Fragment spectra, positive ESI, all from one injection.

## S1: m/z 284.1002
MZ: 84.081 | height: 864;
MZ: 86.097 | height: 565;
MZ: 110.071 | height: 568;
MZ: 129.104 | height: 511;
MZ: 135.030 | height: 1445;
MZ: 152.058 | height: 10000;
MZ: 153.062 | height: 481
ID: Likely formula C10H13N5O5 ([M+H]+, ion C10H14N5O5+). Likely class: Purine nucleosides. Estimated probability 0.94. RT = 32 s.
Chance of each structure for C10H13N5O5 [M+H]+: Guanosine, Nc1nc2c(ncn2C2OC(CO)C(O)C2O)c(=O)[nH]1 (0.41); not listed (0.59)
Fragment ions: m/z 84.081 C5H10N+; m/z 110.071 C5H8N3+; m/z 135.030 C5H3N4O+; m/z 152.058 C5H6N5O+

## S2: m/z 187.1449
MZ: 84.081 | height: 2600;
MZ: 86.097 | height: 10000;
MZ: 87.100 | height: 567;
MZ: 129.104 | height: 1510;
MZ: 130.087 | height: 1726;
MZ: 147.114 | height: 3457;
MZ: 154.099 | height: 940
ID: Composition C9H19N2O2+; not identified further. Estimated probability 0.97. RT = 35 s.
Fragment ions: m/z 84.081 C5H10N+; m/z 86.097 C5H12N+; m/z 130.087 C6H12NO2+ loss of C3H7N; m/z 147.114 C6H15N2O2+ loss of C3H4

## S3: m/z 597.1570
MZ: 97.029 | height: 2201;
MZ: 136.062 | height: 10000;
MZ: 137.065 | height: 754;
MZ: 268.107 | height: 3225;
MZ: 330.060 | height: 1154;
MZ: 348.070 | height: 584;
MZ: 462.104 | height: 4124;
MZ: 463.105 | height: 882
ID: Likely formula C20H25N10O10P ([M+H]+, ion C20H26N10O10P+). Likely class: Purine nucleotides. Estimated probability 0.99. RT = 60 s.
Chance of each structure for C20H25N10O10P [M+H]+: Nc1ncnc2c1ncn2C1OC(COP(=O)(O)OC2C(CO)OC(n3cnc4c(N)ncnc43)C2O)C(O)C1O (0.46); Nc1ncnc2c1ncn2C1OC(COP(=O)(O)OC2C(O)C(CO)OC2n2cnc3c(N)ncnc32)C(O)C1O (0.18); Nc1ncnc2c1ncn2C1OC(COP(=O)(O)OCC2OC(n3cnc4c(N)ncnc43)C(O)C2O)C(O)C1O (0.03); Nc1ncnc2c1ncn2C1OC(CO)C(OP(=O)(O)OC2C(CO)OC(n3cnc4c(N)ncnc43)C2O)C1O (0.03); not listed (0.30)
Fragment ions: m/z 97.029 C5H5O2+; m/z 136.062 C5H6N5+

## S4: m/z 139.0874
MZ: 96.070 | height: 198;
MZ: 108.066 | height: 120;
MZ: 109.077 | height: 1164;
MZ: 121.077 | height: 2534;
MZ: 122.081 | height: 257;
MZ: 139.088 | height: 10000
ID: Likely formula C7H10N2O ([M+H]+, ion C7H11N2O+). Estimated probability 0.93. RT = 65 s.
Chance of each structure for C7H10N2O [M+H]+: 2-(3-methylpyrazin-2-yl)ethanol, Cc1nccnc1CCO (0.30); 2-(6-methylpyrazin-2-yl)ethanol, Cc1cncc(CCO)n1 (0.21); 2-(5-methylpyrazin-2-yl)ethanol, Cc1cnc(CCO)cn1 (0.05); 3-(2-methyl-1H-imidazol-5-yl)prop-2-en-1-ol, Cc1ncc(C=CCO)[nH]1 (0.03); not listed (0.41)
Fragment ions: m/z 109.077 C6H9N2+ loss of CH2O; m/z 121.077 C7H9N2+ loss of H2O; m/z 139.088 C7H11N2O+ (precursor)

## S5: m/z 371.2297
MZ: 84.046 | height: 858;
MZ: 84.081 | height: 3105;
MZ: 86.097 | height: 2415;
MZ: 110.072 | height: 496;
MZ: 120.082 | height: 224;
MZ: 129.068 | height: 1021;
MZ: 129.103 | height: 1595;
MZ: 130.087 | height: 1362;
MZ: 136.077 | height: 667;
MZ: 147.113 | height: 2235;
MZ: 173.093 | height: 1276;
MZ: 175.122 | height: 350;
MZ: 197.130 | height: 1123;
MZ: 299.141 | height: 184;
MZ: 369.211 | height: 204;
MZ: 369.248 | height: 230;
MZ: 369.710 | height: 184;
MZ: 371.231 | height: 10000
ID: Composition C17H31N4O5+; not identified further. Likely class: Polypeptides. Estimated probability 1.00. RT = 68 s.
Chance of each structure: Pyroglutamylisoleucyllysine, CCC(C)C(NC(=O)C1CCC(=O)N1)C(=O)NC(CCCCN)C(=O)O as [M+H]+ (0.21); PyroGlu-Leu-Lys, CC(C)CC(NC(=O)C1CCC(=O)N1)C(=O)NC(CCCCN)C(=O)O as [M+H]+ (0.07); glutamylisoleucyllysine, CCC(C)C(NC(=O)C(N)CCC(=O)O)C(=O)NC(CCCCN)C(=O)O as [M+H-H2O]+ (0.04); glutamylleucyllysine, CC(C)CC(NC(=O)C(N)CCC(=O)O)C(=O)NC(CCCCN)C(=O)O as [M+H-H2O]+ (0.04); not listed (0.64)
Fragment ions: m/z 84.081 C5H10N+; m/z 86.097 C5H12N+; m/z 110.072 C5H8N3+; m/z 120.082 C8H10N+; m/z 129.103 C6H13N2O+; m/z 130.087 C6H12NO2+; m/z 136.077 C8H10NO+; m/z 147.113 C6H15N2O2+; m/z 173.093 C7H13N2O3+; m/z 197.130 C10H17N2O2+; m/z 371.231 C17H31N4O5+ (precursor)

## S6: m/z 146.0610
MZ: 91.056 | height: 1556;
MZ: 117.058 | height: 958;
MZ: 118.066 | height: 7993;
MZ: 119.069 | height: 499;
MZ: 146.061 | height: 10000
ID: Composition C9H8NO+; not identified further. Possibly formed in the source. Estimated probability 1.00. RT = 73 s.
Fragment ions: m/z 117.058 C8H7N+•; m/z 118.066 C8H8N+ loss of CO; m/z 146.061 C9H8NO+ (precursor)

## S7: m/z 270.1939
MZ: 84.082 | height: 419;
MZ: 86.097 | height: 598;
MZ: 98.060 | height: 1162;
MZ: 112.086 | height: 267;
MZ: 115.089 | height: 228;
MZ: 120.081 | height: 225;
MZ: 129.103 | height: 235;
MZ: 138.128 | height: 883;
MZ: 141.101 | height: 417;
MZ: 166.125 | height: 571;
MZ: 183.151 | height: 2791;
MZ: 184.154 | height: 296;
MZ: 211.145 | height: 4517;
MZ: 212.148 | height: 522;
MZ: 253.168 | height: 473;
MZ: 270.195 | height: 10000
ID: Likely formula C12H23N5O2 ([M+H]+, ion C12H24N5O2+). Estimated probability 0.96. RT = 74 s.
Chance of each structure for C12H23N5O2 [M+H]+: cyclo(L-Leu-Arg), CC(C)CC1NC(=O)C(CCCNC(=N)N)NC1=O (0.44); CCC(C)C1NC(=O)C(CCCNC(=N)N)NC1=O (in silico) (0.07); not listed (0.49)
Fragment ions: m/z 84.082 C5H10N+; m/z 86.097 C5H12N+; m/z 98.060 C5H8NO+; m/z 120.081 C8H10N+; m/z 129.103 C6H13N2O+; m/z 138.128 C9H16N+; m/z 183.151 C10H19N2O+ loss of C2H5N3O; m/z 211.145 C11H19N2O2+ loss of CH5N3; m/z 253.168 C12H21N4O2+ loss of NH3; m/z 270.195 C12H24N5O2+ (precursor)

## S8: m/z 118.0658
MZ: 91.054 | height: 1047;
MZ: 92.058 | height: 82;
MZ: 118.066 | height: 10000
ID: Composition C8H8N+; not identified further. Estimated probability 0.98. RT = 77 s.
Fragment ions: m/z 91.054 C7H7+ loss of HCN; m/z 118.066 C8H8N+ (precursor)

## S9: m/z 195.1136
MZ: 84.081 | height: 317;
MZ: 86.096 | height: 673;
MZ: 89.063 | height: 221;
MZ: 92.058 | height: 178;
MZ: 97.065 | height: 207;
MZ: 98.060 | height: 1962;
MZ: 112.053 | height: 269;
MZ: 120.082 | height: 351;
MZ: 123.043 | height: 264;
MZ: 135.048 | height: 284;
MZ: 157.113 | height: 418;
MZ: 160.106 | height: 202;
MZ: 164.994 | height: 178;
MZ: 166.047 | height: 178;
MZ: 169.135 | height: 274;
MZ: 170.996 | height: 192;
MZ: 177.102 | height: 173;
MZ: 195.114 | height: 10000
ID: Composition C10H15N2O2+; not identified further. Estimated probability 0.91. RT = 84 s.
Fragment ions: m/z 84.081 C5H10N+; m/z 86.096 C5H12N+; m/z 97.065 C6H9O+ loss of C4H6N2O; m/z 98.060 C5H8NO+ loss of C5H7NO; m/z 120.082 C8H10N+ loss of C2H5NO2; m/z 177.102 C10H13N2O+ loss of H2O; m/z 195.114 C10H15N2O2+ (precursor)

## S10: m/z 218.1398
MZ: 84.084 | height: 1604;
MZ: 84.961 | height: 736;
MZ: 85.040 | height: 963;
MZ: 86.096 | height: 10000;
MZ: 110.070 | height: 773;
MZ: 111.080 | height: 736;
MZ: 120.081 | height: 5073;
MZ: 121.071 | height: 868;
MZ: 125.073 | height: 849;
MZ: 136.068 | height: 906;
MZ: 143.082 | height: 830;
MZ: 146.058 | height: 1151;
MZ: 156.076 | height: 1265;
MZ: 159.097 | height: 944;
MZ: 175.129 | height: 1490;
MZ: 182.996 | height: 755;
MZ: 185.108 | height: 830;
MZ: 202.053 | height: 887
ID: Composition C10H20NO4+; not identified further. Likely class: Carboxylic acids and derivatives. Estimated probability 0.94. RT = 106 s.
Fragment ions: m/z 86.096 C5H12N+; m/z 111.080 C7H11O+; m/z 120.081 C8H10N+ loss of C2H10O4

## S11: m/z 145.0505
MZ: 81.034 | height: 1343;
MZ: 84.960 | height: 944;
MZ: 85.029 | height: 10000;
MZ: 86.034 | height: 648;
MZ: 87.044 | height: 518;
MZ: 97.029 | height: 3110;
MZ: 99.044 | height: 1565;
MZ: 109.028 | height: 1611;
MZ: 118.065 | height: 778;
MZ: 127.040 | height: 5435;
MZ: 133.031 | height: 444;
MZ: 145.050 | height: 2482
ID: Composition C6H9O4+; not identified further. Estimated probability 1.00. RT = 115 s.
Fragment ions: m/z 81.034 C5H5O+ loss of CH2O2 + H2O; m/z 85.029 C4H5O2+ loss of C2H4O2; m/z 87.044 C4H7O2+ loss of C2H2O2; m/z 97.029 C5H5O2+ loss of CH4O2; m/z 99.044 C5H7O2+ loss of CH2O2; m/z 109.028 C6H5O2+ loss of 2 H2O; m/z 127.040 C6H7O3+ loss of H2O; m/z 145.050 C6H9O4+ (precursor)

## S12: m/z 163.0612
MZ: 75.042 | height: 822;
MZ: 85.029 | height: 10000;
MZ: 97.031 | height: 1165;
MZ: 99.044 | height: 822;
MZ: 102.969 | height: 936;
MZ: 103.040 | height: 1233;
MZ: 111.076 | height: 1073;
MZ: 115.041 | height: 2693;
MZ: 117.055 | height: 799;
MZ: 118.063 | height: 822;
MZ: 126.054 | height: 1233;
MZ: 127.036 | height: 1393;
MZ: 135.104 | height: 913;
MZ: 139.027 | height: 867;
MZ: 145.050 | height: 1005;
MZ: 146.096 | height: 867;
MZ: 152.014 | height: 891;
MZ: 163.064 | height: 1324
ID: Composition C6H11O5+; not identified further. Estimated probability 0.99. RT = 117 s.
Fragment ions: m/z 85.029 C4H5O2+ loss of C2H6O3; m/z 99.044 C5H7O2+ loss of CH2O2 + H2O; m/z 103.040 C4H7O3+ loss of C2H4O2; m/z 117.055 C5H9O3+ loss of CH2O2; m/z 145.050 C6H9O4+ loss of H2O

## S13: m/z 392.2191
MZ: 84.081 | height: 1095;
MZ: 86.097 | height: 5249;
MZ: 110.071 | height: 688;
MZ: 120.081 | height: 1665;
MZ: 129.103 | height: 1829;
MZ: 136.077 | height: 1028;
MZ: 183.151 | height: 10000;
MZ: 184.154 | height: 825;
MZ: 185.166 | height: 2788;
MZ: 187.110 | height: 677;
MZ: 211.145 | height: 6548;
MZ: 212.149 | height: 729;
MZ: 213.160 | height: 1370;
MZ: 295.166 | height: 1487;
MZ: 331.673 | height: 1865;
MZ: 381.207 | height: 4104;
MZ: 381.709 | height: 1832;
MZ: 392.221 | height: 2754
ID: Likely formula C20H29N3O5 ([M+H]+, ion C20H30N3O5+). Estimated probability 0.98. RT = 146 s.
Chance of each structure for C20H29N3O5 [M+H]+: Pro-Ile-Tyr, CCC(C)C(NC(=O)C1CCCN1)C(=O)NC(Cc1ccc(O)cc1)C(=O)O (0.07); Pro-Leu-Tyr, CC(C)CC(NC(=O)C1CCCN1)C(=O)NC(Cc1ccc(O)cc1)C(=O)O (0.07); not listed (0.86)
Fragment ions: m/z 84.081 C5H10N+; m/z 86.097 C5H12N+; m/z 110.071 C5H8N3+; m/z 120.081 C8H10N+; m/z 129.103 C6H13N2O+; m/z 183.151 C10H19N2O+; m/z 211.145 C11H19N2O2+; m/z 213.160 C11H21N2O2+; m/z 295.166 C15H23N2O4+ loss of C5H7NO; m/z 392.221 C20H30N3O5+ (precursor)

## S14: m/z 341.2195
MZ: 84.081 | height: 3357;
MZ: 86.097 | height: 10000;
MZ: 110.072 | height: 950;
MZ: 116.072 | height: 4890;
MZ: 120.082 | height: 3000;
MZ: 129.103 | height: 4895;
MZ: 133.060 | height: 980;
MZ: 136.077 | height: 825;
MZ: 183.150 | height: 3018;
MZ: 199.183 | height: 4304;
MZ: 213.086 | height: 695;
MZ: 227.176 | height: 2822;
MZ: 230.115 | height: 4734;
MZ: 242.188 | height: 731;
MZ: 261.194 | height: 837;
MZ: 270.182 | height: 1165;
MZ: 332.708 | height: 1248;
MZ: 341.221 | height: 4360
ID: Composition C16H29N4O4+; not identified further. Another ion of the same compound would help confirm this. Estimated probability 0.96. RT = 147 s.
Fragment ions: m/z 84.081 C5H10N+; m/z 86.097 C5H12N+; m/z 110.072 C5H8N3+; m/z 116.072 C5H10NO2+; m/z 120.082 C8H10N+; m/z 129.103 C6H13N2O+; m/z 133.060 C4H9N2O3+; m/z 183.150 C10H19N2O+; m/z 213.086 C9H13N2O4+; m/z 227.176 C12H23N2O2+; m/z 230.115 C9H16N3O4+; m/z 242.188 C12H24N3O2+ loss of C4H5NO2; m/z 270.182 C13H24N3O3+ loss of C3H5NO; m/z 341.221 C16H29N4O4+ (precursor)

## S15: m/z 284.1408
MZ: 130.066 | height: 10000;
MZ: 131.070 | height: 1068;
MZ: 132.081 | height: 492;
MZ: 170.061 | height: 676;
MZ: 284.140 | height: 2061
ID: Neutral formula C16H17N3O2 ([M+H]+); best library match cyclo(L-Trp-L-Pro), SMILES O=C1NC(Cc2c[nH]c3ccccc23)C(=O)N2CCCC12. Stereochemistry is not determined. Compound class: Carboxylic acids and derivatives. RT = 164 s.
Fragment ions: m/z 130.066 C9H8N+ indolylmethyl (quinolinium); m/z 132.081 C9H10N+; m/z 170.061 C11H8NO+; m/z 284.140 C16H18N3O2+ (precursor)

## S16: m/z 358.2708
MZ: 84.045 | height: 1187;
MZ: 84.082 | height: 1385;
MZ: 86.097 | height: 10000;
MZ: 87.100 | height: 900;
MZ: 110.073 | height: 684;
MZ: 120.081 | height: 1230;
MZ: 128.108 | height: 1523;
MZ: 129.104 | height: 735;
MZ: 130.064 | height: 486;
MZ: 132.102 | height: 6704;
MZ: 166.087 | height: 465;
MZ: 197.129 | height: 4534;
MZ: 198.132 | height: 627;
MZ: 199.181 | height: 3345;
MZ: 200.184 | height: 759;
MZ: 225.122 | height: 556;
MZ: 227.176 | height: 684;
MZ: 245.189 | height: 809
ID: Likely formula C18H35N3O4 ([M+H]+, ion C18H36N3O4+). Estimated probability 0.98. RT = 166 s.
Chance of each structure for C18H35N3O4 [M+H]+: Leu-leu-leu, CC(C)CC(N)C(=O)NC(CC(C)C)C(=O)NC(CC(C)C)C(=O)O (0.06); Ile-Ile-Ile, CCC(C)C(N)C(=O)NC(C(=O)NC(C(=O)O)C(C)CC)C(C)CC (0.05); not listed (0.89)
Fragment ions: m/z 84.045 C4H6NO+; m/z 84.082 C5H10N+; m/z 86.097 C5H12N+; m/z 120.081 C8H10N+; m/z 132.102 C6H14NO2+; m/z 166.087 C9H12NO2+; m/z 197.129 C10H17N2O2+; m/z 199.181 C11H23N2O+; m/z 227.176 C12H23N2O2+; m/z 245.189 C17H25O+

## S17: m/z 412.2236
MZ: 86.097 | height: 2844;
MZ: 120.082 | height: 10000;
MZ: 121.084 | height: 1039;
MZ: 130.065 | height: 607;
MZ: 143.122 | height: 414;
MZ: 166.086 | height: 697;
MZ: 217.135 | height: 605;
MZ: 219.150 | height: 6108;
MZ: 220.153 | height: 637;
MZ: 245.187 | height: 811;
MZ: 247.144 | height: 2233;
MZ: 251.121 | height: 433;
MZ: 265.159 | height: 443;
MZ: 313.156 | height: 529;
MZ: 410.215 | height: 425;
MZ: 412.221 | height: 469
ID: Likely formula C23H29N3O4 ([M+H]+, ion C23H30N3O4+). Estimated probability 0.93. RT = 166 s.
Chance of each structure for C23H29N3O4 [M+H]+: Val-Phe-Phe, CC(C)C(N)C(=O)NC(Cc1ccccc1)C(=O)NC(Cc1ccccc1)C(=O)O (0.22); Phe-Val-Phe, CC(C)C(NC(=O)C(N)Cc1ccccc1)C(=O)NC(Cc1ccccc1)C(=O)O (0.07); not listed (0.71)
Fragment ions: m/z 86.097 C5H12N+; m/z 120.082 C8H10N+; m/z 130.065 C9H8N+; m/z 166.086 C9H12NO2+; m/z 217.135 C13H17N2O+; m/z 219.150 C13H19N2O+; m/z 247.144 C14H19N2O2+; m/z 265.159 C19H21O+; m/z 313.156 C18H21N2O3+ loss of C5H9NO

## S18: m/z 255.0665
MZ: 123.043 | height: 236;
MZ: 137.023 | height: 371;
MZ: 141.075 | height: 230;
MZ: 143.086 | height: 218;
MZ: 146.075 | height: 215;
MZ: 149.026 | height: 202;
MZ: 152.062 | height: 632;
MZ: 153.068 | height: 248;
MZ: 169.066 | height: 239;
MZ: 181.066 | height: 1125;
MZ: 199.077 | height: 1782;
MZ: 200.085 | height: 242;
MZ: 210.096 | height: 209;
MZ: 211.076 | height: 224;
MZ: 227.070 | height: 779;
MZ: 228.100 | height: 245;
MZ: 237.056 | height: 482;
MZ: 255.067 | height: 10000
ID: Likely formula C15H10O4 ([M+H]+, ion C15H11O4+). Estimated probability 0.84. RT = 176 s.
Chance of each structure for C15H10O4 [M+H]+: Daidzein, O=c1c(-c2ccc(O)cc2)coc2cc(O)ccc12 (0.34); not listed (0.66)
Fragment ions: m/z 137.023 C7H5O3+; m/z 152.062 C12H8+•; m/z 169.066 C12H9O+ loss of C3H2O3; m/z 181.066 C13H9O+ loss of C2H2O3; m/z 199.077 C13H11O2+ loss of C2O2; m/z 211.076 C14H11O2+ loss of CO2; m/z 227.070 C14H11O3+ loss of CO; m/z 237.056 C15H9O3+ loss of H2O; m/z 255.067 C15H11O4+ (precursor)

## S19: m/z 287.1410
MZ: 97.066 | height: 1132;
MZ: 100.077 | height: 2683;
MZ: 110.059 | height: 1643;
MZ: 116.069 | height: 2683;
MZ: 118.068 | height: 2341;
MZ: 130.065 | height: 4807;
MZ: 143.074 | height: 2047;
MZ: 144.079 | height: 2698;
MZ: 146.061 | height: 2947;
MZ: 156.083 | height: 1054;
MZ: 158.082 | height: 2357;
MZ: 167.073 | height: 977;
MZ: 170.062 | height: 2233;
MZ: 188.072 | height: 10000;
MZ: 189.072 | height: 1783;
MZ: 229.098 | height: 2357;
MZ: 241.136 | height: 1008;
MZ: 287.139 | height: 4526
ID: Likely formula C16H18N2O3 ([M+H]+, ion C16H19N2O3+). Estimated probability 0.94. RT = 186 s.
Chance of each structure for C16H18N2O3 [M+H]+: CC(=O)C=C(C)NC(Cc1c[nH]c2ccccc12)C(=O)O (0.49); not listed (0.51)
Fragment ions: m/z 97.066 C6H9O+; m/z 100.077 C5H10NO+; m/z 110.059 C6H8NO+; m/z 130.065 C9H8N+; m/z 143.074 C10H9N+•; m/z 146.061 C9H8NO+; m/z 158.082 C7H12NO3+; m/z 188.072 C11H10NO2+ loss of C5H9NO; m/z 229.098 C13H13N2O2+ loss of C3H6O; m/z 241.136 C15H17N2O+ loss of CH2O2; m/z 287.139 C16H19N2O3+ (precursor)

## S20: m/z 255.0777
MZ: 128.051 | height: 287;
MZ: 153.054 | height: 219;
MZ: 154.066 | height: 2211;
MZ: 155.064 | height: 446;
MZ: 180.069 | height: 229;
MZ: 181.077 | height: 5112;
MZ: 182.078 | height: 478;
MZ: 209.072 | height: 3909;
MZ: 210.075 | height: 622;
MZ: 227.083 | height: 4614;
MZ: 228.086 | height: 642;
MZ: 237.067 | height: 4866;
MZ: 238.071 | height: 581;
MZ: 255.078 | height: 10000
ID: Level 3: related to the [M+H]+ ion of 3-(9H-pyrido(3,4-b)indol-1-yl)propanoic acid, O=C(O)CCc1nccc2c1[nH]c1ccccc12, with +O -H2 (+13.9793 Da). Ion C14H11N2O3+, neutral C14H10N2O3. Treat the relationship as a lead only. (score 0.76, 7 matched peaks). RT = 195 s.
Fragment ions: m/z 154.066 C11H8N+; m/z 181.077 C12H9N2+ loss of C2H2O3; m/z 209.072 C13H9N2O+ loss of CH2O2; m/z 237.067 C14H9N2O2+ loss of H2O; m/z 255.078 C14H11N2O3+ (precursor)

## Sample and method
Sample origin: Eggerthella lenta
MS platform: maXis
Study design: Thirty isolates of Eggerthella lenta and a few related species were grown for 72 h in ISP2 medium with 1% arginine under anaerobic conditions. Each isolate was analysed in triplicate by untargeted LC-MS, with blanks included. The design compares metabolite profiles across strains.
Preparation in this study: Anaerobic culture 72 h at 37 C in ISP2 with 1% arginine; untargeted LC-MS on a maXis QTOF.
Strain: CC75D52
Time: 72 h
Setting: anaerobic, 37 C
Method: maXis
Medium: ISP2 with 1% arginine
Project: UCSF E lenta cultures of 30 isolates
Tags: culture
Repository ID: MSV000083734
